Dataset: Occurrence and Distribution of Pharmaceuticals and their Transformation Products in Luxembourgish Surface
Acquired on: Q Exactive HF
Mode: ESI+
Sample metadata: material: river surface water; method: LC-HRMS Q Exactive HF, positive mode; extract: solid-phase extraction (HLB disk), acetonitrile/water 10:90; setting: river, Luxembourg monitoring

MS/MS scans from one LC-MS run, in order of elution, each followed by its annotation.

{"spectrumId": "F1", "selectedIonMz": 217.1066, "charge": "1+", "rtSeconds": 847, "mz": [217.106,199.096,175.112,173.081,171.117,155.070,147.065,129.055,127.076,111.044,101.060,89.060,89.023,87.044,85.065,83.085,83.049,55.054], "relInt": [100.0,6.1,2.2,57.6,1.9,73.3,1.5,11.6,2.3,29.2,6.1,10.9,1.7,1.5,2.5,2.7,4.8,2.3], "assignment": ["C10H17O5+ (precursor)","C10H15O4+ (loss of H2O)","","C8H13O4+ (loss of C2H4O)","","C8H11O3+ (loss of C2H6O2)","","C6H9O3+ (loss of C4H8O2)","","C6H7O2+ (loss of C4H10O3)","C5H9O2+ (loss of C5H8O3)","C4H9O2+ (loss of C6H8O3)","","","","","C5H7O+ (loss of C5H10O4)",""]}
-> Ion formula C10H17O5+; adduct and structure open.

{"spectrumId": "F2", "selectedIonMz": 121.0646, "charge": "1+", "rtSeconds": 847, "mz": [121.065,118.964,106.964,105.070,105.045,104.948,103.054,95.049,93.956,93.070,92.948,91.940,91.054,79.054,75.945,58.943,57.935,53.039], "relInt": [100.0,2.4,7.9,4.3,7.8,12.9,14.4,17.7,1.4,39.0,1.5,2.0,16.2,3.0,1.5,1.4,1.2,3.8], "assignment": ["C8H9O+ (precursor)","","","","","","C8H7+ (loss of H2O)","C6H7O+ (loss of C2H2)","","C7H9+ (loss of CO)","","","C7H7+ (loss of CH2O)","C6H7+ (loss of C2H2O)","","","","C4H5+ (loss of C4H4O)"]}
-> Ion formula C8H9O+; adduct and structure open. May be an in-source fragment.

{"spectrumId": "F3", "selectedIonMz": 200.1277, "charge": "1+", "rtSeconds": 847, "mz": [200.128,186.024,183.101,181.989,172.096,153.967,135.956,121.065,111.994,104.892,98.923,89.060,75.100,74.096,55.075,53.915], "relInt": [100.0,17.2,21.2,23.8,16.2,15.6,13.0,58.3,10.5,11.4,11.7,30.1,21.5,48.8,10.1,11.9], "assignment": ["C10H18NO3+ (precursor)","","C10H15O3+ (loss of NH3)","","C8H14NO3+ (loss of C2H4)","","","C8H9O+ (loss of C2H9NO2)","","","","C4H9O2+ (loss of C6H9NO)","","","",""]}
-> Ion formula C10H18NO3+; adduct and structure open.

{"spectrumId": "F4", "selectedIonMz": 274.2004, "charge": "1+", "rtSeconds": 849, "mz": [274.201,214.180,162.076,116.071,102.055,71.086,57.070], "relInt": [100.0,99.2,17.3,25.3,21.5,9.3,6.6], "assignment": ["C14H28NO4+ (precursor)","C12H24NO2+ (loss of C2H4O2)","C6H12NO4+ (loss of C8H16)","C5H10NO2+ (loss of C9H18O2)","C4H8NO2+ (loss of C10H20O2)","C5H11+","C4H9+"]}
-> Ion C14H28NO4+, likely [M+H]+ of C14H27NO4; structure open. Class: Carboxylic acids and derivatives.
Candidates for C14H27NO4 [M+H]+, with the chance of each: 3-[2-carboxyethyl(octyl)amino]propanoic acid, CCCCCCCCN(CCC(=O)O)CCC(=O)O, p=0.36 | 3-[2-carboxyethyl(2-ethylhexyl)amino]propanoic acid, CCCCC(CC)CN(CCC(=O)O)CCC(=O)O, p=0.18 | other, p=0.46

{"spectrumId": "F5", "selectedIonMz": 150.0758, "charge": "1+", "rtSeconds": 849, "mz": [150.076,141.872,133.840,132.065,122.081,122.068,105.070,104.071,91.055,88.001,86.060,85.963,84.960,68.050,57.034,56.050], "relInt": [28.8,2.2,2.2,100.0,25.3,3.6,2.4,58.4,3.8,2.2,42.9,3.9,7.0,4.3,8.4,16.4], "assignment": ["C5H12NO4+ (precursor)","","","C5H10NO3+ (loss of H2O)","C4H12NO3+ (loss of CO)","","","C4H10NO2+ (loss of CH2O2)","","","C4H8NO+ (loss of CH2O2 + H2O)","","","C4H6N+ (loss of CH6O4)","C3H5O+ (loss of C2H7NO3)","C3H6N+ (loss of C2H6O4)"]}
-> Ion C5H12NO4+, likely [M+H]+ of C5H11NO4; structure open. Class: Carboxylic acids and derivatives.
Candidates for C5H11NO4 [M+H]+, with the chance of each: N-[1,3-dihydroxy-2-(hydroxymethyl)propan-2-yl]formamide, O=CNC(CO)(CO)CO, p=0.48 | N-(2,3,4-trihydroxybutyl)formamide, O=CNCC(O)C(O)CO, p=0.10 | other, p=0.42
